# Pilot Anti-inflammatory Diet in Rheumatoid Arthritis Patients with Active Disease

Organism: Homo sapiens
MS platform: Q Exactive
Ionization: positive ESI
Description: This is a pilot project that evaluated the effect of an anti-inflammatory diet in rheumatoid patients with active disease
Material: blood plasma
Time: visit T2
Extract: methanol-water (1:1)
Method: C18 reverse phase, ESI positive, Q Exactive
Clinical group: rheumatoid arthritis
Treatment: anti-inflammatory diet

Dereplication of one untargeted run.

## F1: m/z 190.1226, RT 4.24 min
{69.0706 [56] (C5H9+) / 71.0861 [135] (C5H11+) / 92.0499 [130] (C6H6N+) / 94.0655 [186] (C6H8N+) / 97.0651 [67] (C6H9O+) / 120.0445 [808] (C7H6NO+) / 148.1122 [30] / 149.0232 [35] / 190.1225 [999] (C12H16NO+ precursor)}
Composition C12H16NO+; not identified further. Likely class: Benzene and substituted derivatives. Estimated probability 0.99.

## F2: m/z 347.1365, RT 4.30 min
{135.0416 [999] (C6H8NaO2+) / 136.0495 [422] / 163.0365 [107] (C7H8NaO3+) / 212.0807 [27] / 254.0789 [63] (C13H13NNaO3+) / 255.0868 [65] / 347.1367 [205] (C19H20N2NaO3+ precursor)}
Oxyphenbutazone, CCCCC1C(=O)N(c2ccccc2)N(c2ccc(O)cc2)C1=O; C19H20N2O3, [M+Na]+. No standard was run. Another ion of the same compound would help confirm this. Estimated probability 0.93.

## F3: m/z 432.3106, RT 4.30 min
{76.0399 [373] (C2H6NO2+) / 81.0704 [93] (C6H9+) / 95.0856 [89] (C7H11+) / 107.0856 [114] (C8H11+) / 119.0856 [89] (C9H11+) / 121.1013 [120] (C9H13+) / 133.1013 [104] (C10H13+) / 135.1167 [126] (C10H15+) / 147.1168 [129] (C11H15+) / 149.1324 [146] (C11H17+) / 158.0810 [217] (C7H12NO3+ from *C(C)CCC(=O)NCC(=O)O) / 159.1166 [89] (C12H15+) / 161.1322 [161] (C12H17+) / 163.1114 [86] (C11H15O+) / 163.1484 [84] (C12H19+) / 175.1479 [189] (C13H19+) / 177.1274 [118] (C12H17O+) / 187.1480 [74] (C14H19+) / 189.1635 [121] (C14H21+) / 201.1636 [154] (C15H21+) / 211.1477 [73] (C16H19+) / 215.1794 [152] (C16H23+) / 229.1938 [61] / 238.1428 [70] / 239.1791 [66] / 321.2579 [326] (C24H33+) / 339.2679 [374] (C24H35O+) / 414.2999 [999] (C26H40NO3+)}
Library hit: Glycoursodeoxycholic acid; C26H43NO5; [M+H-H2O]+; CC(CCC(=O)NCC(=O)O)C1CCC2C3C(O)CC4CC(O)CCC4(C)C3CCC12C. A positional isomer or stereoisomer could give the same spectrum.

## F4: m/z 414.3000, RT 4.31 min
{76.0398 [720] (C2H6NO2+) / 81.0704 [201] (C6H9+) / 93.0703 [133] (C7H9+) / 95.0859 [192] (C7H11+) / 105.0701 [123] (C8H9+) / 107.0857 [234] (C8H11+) / 109.1014 [147] (C8H13+) / 119.0856 [155] (C9H11+) / 121.1012 [191] (C9H13+) / 133.1011 [211] (C10H13+) / 135.1167 [221] (C10H15+) / 145.1009 [123] (C11H13+) / 147.1166 [232] (C11H15+) / 149.1323 [204] (C11H17+) / 158.0810 [372] (C7H12NO3+) / 159.1167 [181] (C12H15+) / 161.1322 [268] (C12H17+) / 163.1115 [125] (C11H15O+) / 175.1478 [264] (C13H19+) / 177.1272 [149] (C12H17O+) / 187.1479 [106] (C14H19+) / 189.1635 [172] (C14H21+) / 201.1635 [411] (C15H21+) / 211.1477 [109] (C16H19+) / 215.1792 [367] (C16H23+) / 321.2570 [417] (C24H33+) / 339.2678 [538] (C24H35O+) / 414.2997 [999] (C26H40NO3+ precursor)}
Composition C26H40NO3+; not identified further. Likely class: Steroids and steroid derivatives. Estimated probability 1.00. Possibly an in-source product of F3.

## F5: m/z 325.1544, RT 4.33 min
{69.0705 [35] (C5H9+) / 71.0861 [36] / 81.0340 [67] (C5H5O+) / 92.0498 [90] (C6H6N+) / 94.0655 [89] (C6H8N+) / 95.0495 [25] / 97.0651 [32] / 108.0446 [69] (C6H6NO+) / 120.0445 [436] (C7H6NO+) / 136.0392 [30] / 141.0544 [43] / 148.0391 [235] (C8H6NO2+) / 149.0470 [51] / 160.1118 [90] (C11H14N+) / 162.0547 [76] (C9H8NO2+) / 162.1275 [43] (C11H16N+) / 176.1068 [37] (C11H14NO+) / 178.1224 [81] (C11H16NO+) / 185.1072 [99] / 188.1067 [29] / 190.0496 [47] (C10H8NO3+) / 190.1224 [89] (C12H16NO+) / 200.1067 [55] (C13H14NO+) / 204.1017 [999] (C12H14NO2+) / 206.1172 [35] (C12H16NO2+) / 227.0811 [169] (C13H11N2O2+) / 232.0965 [178] (C13H14NO3+) / 325.1540 [169] (C19H21N2O3+ precursor)}
[M+H]+ of Oxyphenbutazone (C19H20N2O3); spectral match. CCCCC1C(=O)N(c2ccccc2)N(c2ccc(O)cc2)C1=O No standard was run, so an isomer is possible.

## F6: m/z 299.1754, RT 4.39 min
{69.0707 [42] (C5H9+) / 93.0580 [27] / 165.1965 [22] / 168.0804 [215] (C12H10N+) / 170.0974 [20] / 185.1072 [999] (C12H13N2+) / 192.1728 [23] / 195.0921 [47] (C13H11N2+) / 263.1537 [38] / 299.1748 [162] (C18H23N2O2+ precursor)}
Composition C18H23N2O2+; not identified further. Estimated probability 0.96.

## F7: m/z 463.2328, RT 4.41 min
{71.0132 [28] / 73.0292 [45] (C3H5O2+) / 74.9230 [30] / 85.0288 [166] (C4H5O2+) / 95.0131 [65] (C5H3O2+) / 109.1013 [46] (C8H13+) / 113.0233 [153] (C5H5O3+) / 131.0344 [80] (C5H7O4+) / 141.0182 [645] (C6H5O4+) / 149.0595 [80] (C9H9O2+) / 159.0284 [78] (C6H7O5+) / 163.0757 [71] (C10H11O2+) / 165.0912 [138] (C10H13O2+) / 178.0588 [37] / 191.1066 [999] (C12H15O2+) / 203.1068 [54] (C13H15O2+) / 205.1223 [737] (C13H17O2+) / 212.8114 [36] / 217.1223 [250] (C14H17O2+) / 231.1372 [67] / 245.1533 [195] (C16H21O2+) / 270.1682 [33] / 285.1851 [54] (C19H25O2+) / 287.2000 [689] (C19H27O2+) / 293.1888 [39] / 297.1830 [42] / 369.3913 [38]}
Composition C25H35O8+; not identified further. Estimated probability 0.98.

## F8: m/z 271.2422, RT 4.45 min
{69.0705 [42] (C5H9+) / 81.0704 [108] (C6H9+) / 93.0703 [45] (C7H9+) / 95.0860 [173] (C7H11+) / 105.0701 [60] (C8H9+) / 107.0859 [105] (C8H11+) / 109.1014 [180] (C8H13+) / 119.0856 [82] (C9H11+) / 121.1013 [131] (C9H13+) / 123.1170 [96] (C9H15+) / 133.1013 [41] (C10H13+) / 135.1170 [81] (C10H15+) / 137.1323 [28] (C10H17+) / 145.1012 [44] (C11H13+) / 147.1167 [119] (C11H15+) / 149.1322 [153] (C11H17+) / 159.1167 [87] (C12H15+) / 161.1324 [173] (C12H17+) / 163.1481 [106] (C12H19+) / 173.1321 [64] (C13H17+) / 175.1480 [126] (C13H19+) / 177.1639 [45] (C13H21+) / 187.1478 [67] (C14H19+) / 189.1640 [41] (C14H21+) / 201.1637 [116] (C15H21+) / 215.1795 [188] (C16H23+) / 229.1943 [34] / 271.2417 [999] (C20H31+ precursor)}
Composition C20H31+; not identified further. Estimated probability 1.00.

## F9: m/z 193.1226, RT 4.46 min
{60.0451 [25] / 67.0548 [27] / 69.0704 [33] / 71.0498 [29] / 79.0547 [55] (C6H7+) / 81.0703 [71] (C6H9+) / 91.0547 [338] (C7H7+) / 93.0338 [22] / 93.0703 [377] (C7H9+) / 95.0495 [48] (C6H7O+) / 105.0702 [252] (C8H9+) / 107.0857 [68] (C8H11+) / 109.0651 [48] (C7H9O+) / 111.0443 [21] / 119.0493 [43] (C8H7O+) / 119.0857 [77] (C9H11+) / 123.0441 [57] (C7H7O2+) / 133.0646 [49] (C9H9O+) / 137.0597 [999] (C8H9O2+) / 145.1014 [21] / 147.1167 [721] (C11H15+) / 157.1014 [30] / 165.1270 [22] / 168.9462 [21] / 175.1116 [297] (C12H15O+) / 193.1221 [280] (C12H17O2+ precursor)}
Composition C12H17O2+; not identified further. Estimated probability 0.99.

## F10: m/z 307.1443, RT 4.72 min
{55.0186 [74] (C3H3O+) / 67.0550 [35] / 69.0706 [84] (C5H9+) / 94.0655 [87] (C6H8N+) / 95.0496 [52] (C6H7O+) / 97.0651 [91] (C6H9O+) / 104.0498 [185] (C7H6N+) / 105.0339 [48] (C7H5O+) / 106.0656 [82] (C7H8N+) / 118.0653 [48] (C8H8N+) / 120.0446 [78] (C7H6NO+) / 132.0443 [264] (C8H6NO+) / 134.0600 [69] (C8H8NO+) / 144.0447 [89] (C9H6NO+) / 146.0600 [187] (C9H8NO+) / 158.0964 [343] (C11H12N+) / 160.0394 [91] (C9H6NO2+) / 160.1120 [113] (C11H14N+) / 186.0912 [169] (C12H12NO+) / 188.1068 [159] (C12H14NO+) / 211.0864 [906] (C13H11N2O+) / 214.0862 [31] / 219.0923 [35] / 247.0866 [51] (C16H11N2O+) / 253.0969 [999] (C15H13N2O2+) / 265.0970 [374] (C16H13N2O2+) / 279.1482 [87] / 307.1439 [655] (C19H19N2O2+ precursor)}
Likely formula C19H18N2O2 ([M+H]+, ion C19H19N2O2+). Estimated probability 0.97.
Candidates for C19H18N2O2 [M+H]+, with the chance of each: 4-[(E)-but-2-enyl]-1,2-diphenylpyrazolidine-3,5-dione, CC=CCC1C(=O)N(c2ccccc2)N(c2ccccc2)C1=O: 25%; not listed: 75%

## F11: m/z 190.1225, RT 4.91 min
{65.0392 [25] (C5H5+) / 69.0705 [42] (C5H9+) / 71.0862 [69] (C5H11+) / 92.0499 [83] (C6H6N+) / 93.0339 [20] / 94.0419 [13] / 94.0656 [107] (C6H8N+) / 95.0496 [15] / 97.0651 [39] (C6H9O+) / 106.0655 [11] / 111.0444 [68] / 120.0446 [532] (C7H6NO+) / 148.1121 [16] / 172.1121 [13] / 190.1226 [999] (C12H16NO+ precursor)}
Composition C12H16NO+; not identified further. Estimated probability 0.99.

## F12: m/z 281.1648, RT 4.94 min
{62.9802 [26] / 81.0702 [47] (C6H9+) / 83.0865 [32] / 92.9959 [28] / 95.0859 [52] (C7H11+) / 118.0652 [66] (C8H8N+) / 138.8386 [28] / 145.0880 [38] / 146.0604 [38] / 160.1120 [999] (C11H14N+) / 162.1275 [33] / 188.1068 [139] (C12H14NO+) / 224.0939 [237] (C14H12N2O+•) / 281.1644 [752] (C18H21N2O+ precursor)}
Composition C18H21N2O+; not identified further. Estimated probability 0.96.

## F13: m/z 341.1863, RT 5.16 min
{57.0706 [38] (C4H9+) / 67.0549 [21] / 69.0705 [474] (C5H9+) / 71.0861 [53] (C5H11+) / 87.0809 [57] (C5H11O+) / 93.0576 [38] / 97.0652 [78] (C6H9O+) / 99.0808 [39] (C6H11O+) / 125.0600 [42] (C7H9O2+) / 155.1430 [156] / 156.1464 [41] / 168.0806 [132] (C12H10N+) / 175.0965 [107] / 183.0916 [32] (C12H11N2+) / 184.1008 [23] / 185.1073 [999] (C12H13N2+) / 211.0865 [606] (C13H11N2O+) / 232.1336 [39] / 253.0972 [166] (C15H13N2O2+) / 263.1540 [150] (C18H19N2+) / 265.1696 [56] (C18H21N2+) / 291.1500 [31] (C19H19N2O+) / 309.1592 [632] (C19H21N2O2+) / 323.1750 [115] (C20H23N2O2+) / 341.1851 [198] (C20H25N2O3+ precursor)}
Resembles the [M+H]+ spectrum of Bumadizone (CCCCC(C(=O)O)C(=O)N(Nc1ccccc1)c1ccccc1, m/z 327.1703); the precursor differs by +CH2. 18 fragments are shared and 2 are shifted. So [M+H]+ of C20H24N2O3. Reads as one more CH2 (methylated form or homolog). The scaffold is a hypothesis.

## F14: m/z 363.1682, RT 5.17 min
{76.9677 [21] / 109.0259 [22] / 115.0395 [435] (C5H7O3+) / 123.0054 [286] (C4H4NaO3+) / 151.0729 [92] (C7H12NaO2+) / 172.0493 [181] (C9H9NaO2+•) / 179.0677 [95] (C8H12NaO3+) / 214.0472 [468] (C10H9NNaO3+) / 215.0551 [999] (C10H10NNaO3+•) / 228.0628 [210] (C11H11NNaO3+) / 307.8822 [34] / 363.1675 [139] (C20H24N2NaO3+ precursor)}
Likely formula C20H24N2O3 ([M+Na]+, ion C20H24N2NaO3+). Estimated probability 0.95.
Candidates for C20H24N2O3 [M+Na]+, with the chance of each: CCCCC(C(=O)OC)C(=O)N(Nc1ccccc1)c1ccccc1 (in silico): 7%; 2-[anilino(phenyl)carbamoyl]-2-methylhexanoic acid, CCCCC(C)(C(=O)O)C(=O)N(Nc1ccccc1)c1ccccc1: 4%; not listed: 89%

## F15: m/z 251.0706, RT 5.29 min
{50.9799 [45] / 51.9859 [40] / 76.9660 [85] / 95.0859 [66] / 133.0647 [75] / 167.0855 [999] (C13H11+) / 177.0697 [155] (C14H9+) / 178.0782 [106] (C14H10+•) / 179.0855 [149] (C14H11+) / 194.0726 [89] / 195.0803 [888] (C14H11O+) / 205.0633 [122] / 223.0753 [993] (C15H11O2+) / 233.0591 [181] (C16H9O2+) / 251.0694 [105] (C16H11O3+ precursor)}
Composition C16H11O3+; not identified further. Estimated probability 1.00.

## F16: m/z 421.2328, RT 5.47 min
{141.0887 [20] (C6H14NaO2+) / 146.9817 [365] (C2H5NaO4P+) / 203.0446 [63] (C6H13NaO4P+) / 221.0550 [103] (C6H15NaO5P+) / 321.1434 [292] (C12H27NaO6P+) / 421.2321 [999] (C18H39NaO7P+ precursor)}
Likely formula C18H39O7P ([M+Na]+, ion C18H39NaO7P+). Estimated probability 1.00.
Candidates for C18H39O7P [M+Na]+, with the chance of each: Tri(butoxyethyl)phosphate, CCCCOCCOP(=O)(OCCOCCCC)OCCOCCCC: 17%; not listed: 83%

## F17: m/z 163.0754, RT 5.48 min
{71.9408 [56] / 72.9378 [21] / 105.0338 [999] (C7H5O+) / 112.9669 [71] / 113.9639 [99] / 121.9569 [40] / 130.9771 [24] / 131.9741 [35] / 139.9668 [21] / 163.0752 [253] (C10H11O2+ precursor)}
Composition C10H11O2+; not identified further. Estimated probability 0.99.
Candidates, with the chance of each: CC(C)C(=O)c1ccc(O)c(O)c1 as [M+H-H2O]+: 30%; Allyl benzoate, C=CCOC(=O)c1ccccc1 as [M+H]+: 5%; 1-(7-methoxycyclohepta-1,3,4,6-tetraen-1-yl)ethanone, COC1=CC=C=CC=C1C(C)=O as [M+H]+: 4%; not listed: 61%

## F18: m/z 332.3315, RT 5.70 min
{58.0658 [145] (C3H8N+) / 76.9720 [29] / 91.0547 [386] (C7H7+) / 119.0860 [45] (C9H11+) / 240.2683 [261] (C16H34N+) / 307.8836 [39] / 332.3309 [999] (C23H42N+ precursor)}
Composition C23H42N+; not identified further. Estimated probability 1.00.

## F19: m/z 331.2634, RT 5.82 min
{67.0548 [71] (C5H7+) / 71.0862 [57] (C5H11+) / 79.0547 [60] (C6H7+) / 81.0704 [78] (C6H9+) / 93.0702 [69] (C7H9+) / 95.0858 [67] (C7H11+) / 105.0700 [72] (C8H9+) / 107.0863 [62] (C8H11+) / 109.1018 [78] (C8H13+) / 119.0854 [87] (C9H11+) / 131.0858 [78] (C10H11+) / 133.1013 [58] (C10H13+) / 135.1164 [62] (C10H15+) / 145.1012 [83] (C11H13+) / 147.1167 [83] (C11H15+) / 159.1175 [81] (C12H15+) / 161.1329 [56] (C12H17+) / 177.1267 [57] (C12H17O+) / 187.1482 [55] (C14H19+) / 215.1796 [70] (C16H23+) / 233.1899 [152] (C16H25O+) / 243.1754 [63] (C17H23O+) / 247.2053 [66] (C17H27O+) / 271.2398 [64] / 285.2563 [62] / 303.2679 [54] (C21H35O+) / 313.2519 [220] (C22H33O+) / 331.2624 [999] (C22H35O2+ precursor)}
Composition C22H35O2+; not identified further. Estimated probability 1.00.

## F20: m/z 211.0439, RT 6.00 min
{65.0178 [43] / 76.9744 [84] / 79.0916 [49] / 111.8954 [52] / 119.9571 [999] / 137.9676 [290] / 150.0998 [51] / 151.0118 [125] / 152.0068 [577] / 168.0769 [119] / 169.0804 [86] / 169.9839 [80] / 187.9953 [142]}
Unknown.

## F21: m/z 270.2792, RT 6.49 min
{57.0705 [105] (C4H9+) / 71.0861 [106] (C5H11+) / 100.0082 [44] / 102.0921 [50] (C5H12NO+) / 158.1542 [170] (C9H20NO+) / 218.9566 [52] / 229.9294 [53] / 270.2792 [999] (C17H36NO+ precursor)}
Likely formula C17H35NO ([M+H]+, ion C17H36NO+). Estimated probability 0.93.
Candidates for C17H35NO [M+H]+, with the chance of each: N,N-bis(2-ethylhexyl)formamide, CCCCC(CC)CN(C=O)CC(CC)CCCC: 28%; N,N-dioctylformamide, CCCCCCCCN(C=O)CCCCCCCC: 6%; N-octylnonanamide, CCCCCCCCNC(=O)CCCCCCCC: 4%; not listed: 62%

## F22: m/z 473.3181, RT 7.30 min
{57.0706 [77] (C4H9+) / 249.0671 [270] (C13H14O3P+) / 305.1295 [519] (C17H22O3P+) / 361.1925 [999] (C21H30O3P+) / 417.2558 [258] (C25H38O3P+)}
Likely formula C29H45O3P ([M+H]+, ion C29H46O3P+). Likely class: Benzene and substituted derivatives. Estimated probability 0.92.
Candidates for C29H45O3P [M+H]+, with the chance of each: CC(C)(C)c1ccc(OP(C)(=O)Oc2ccc(C(C)(C)C)cc2C(C)(C)C)c(C(C)(C)C)c1: 25%; bis(2,4-ditert-butylphenyl) methyl phosphite, COP(Oc1ccc(C(C)(C)C)cc1C(C)(C)C)Oc1ccc(C(C)(C)C)cc1C(C)(C)C: 14%; Cc1cc(C(C)(C)C)c(OP(O)Oc2ccc(C(C)(C)C)cc2C(C)(C)C)c(C(C)(C)C)c1: 11%; not listed: 50%

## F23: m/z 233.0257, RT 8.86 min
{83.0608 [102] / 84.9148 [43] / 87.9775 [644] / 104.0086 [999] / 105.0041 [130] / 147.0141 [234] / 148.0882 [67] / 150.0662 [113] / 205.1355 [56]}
No confident match or formula.

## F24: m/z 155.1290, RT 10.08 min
{58.0658 [49] (C3H8N+) / 59.0610 [25] / 68.0501 [23] / 70.0656 [56] (C4H8N+) / 72.0562 [69] / 72.0814 [242] (C4H10N+) / 76.9615 [25] / 83.0607 [34] / 85.0763 [52] (C4H9N2+) / 95.0607 [45] (C5H7N2+) / 96.0809 [37] (C6H10N+) / 97.0764 [162] (C5H9N2+) / 98.0716 [57] (C4H8N3+) / 109.0764 [62] (C6H9N2+) / 111.0920 [107] (C6H11N2+) / 112.0870 [146] (C5H10N3+) / 112.0947 [36] / 113.0823 [89] (C4H9N4+) / 113.1073 [49] (C6H13N2+) / 113.9637 [78] / 114.0664 [42] / 114.1028 [916] (C5H12N3+) / 131.9740 [44] / 131.9952 [64] / 137.0819 [48] / 138.1024 [285] (C7H12N3+) / 138.1117 [41] / 155.1289 [999] (C7H15N4+ precursor)}
Composition C7H15N4+; not identified further. Estimated probability 1.00.

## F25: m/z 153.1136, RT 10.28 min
{59.0611 [30] (C2H7N2+) / 68.0501 [36] (C4H6N+) / 70.0658 [92] (C4H8N+) / 71.0611 [43] (C3H7N2+) / 85.0765 [86] (C4H9N2+) / 95.0608 [153] (C5H7N2+) / 98.0717 [16] / 109.0765 [33] (C6H9N2+) / 110.0715 [113] (C5H8N3+) / 111.0798 [73] / 111.0919 [174] (C6H11N2+) / 112.0872 [723] (C5H10N3+) / 124.0869 [15] / 126.1025 [29] (C6H12N3+) / 136.0868 [351] (C7H10N3+) / 153.1132 [999] (C7H13N4+ precursor)}
Composition C7H13N4+; not identified further. Estimated probability 1.00.
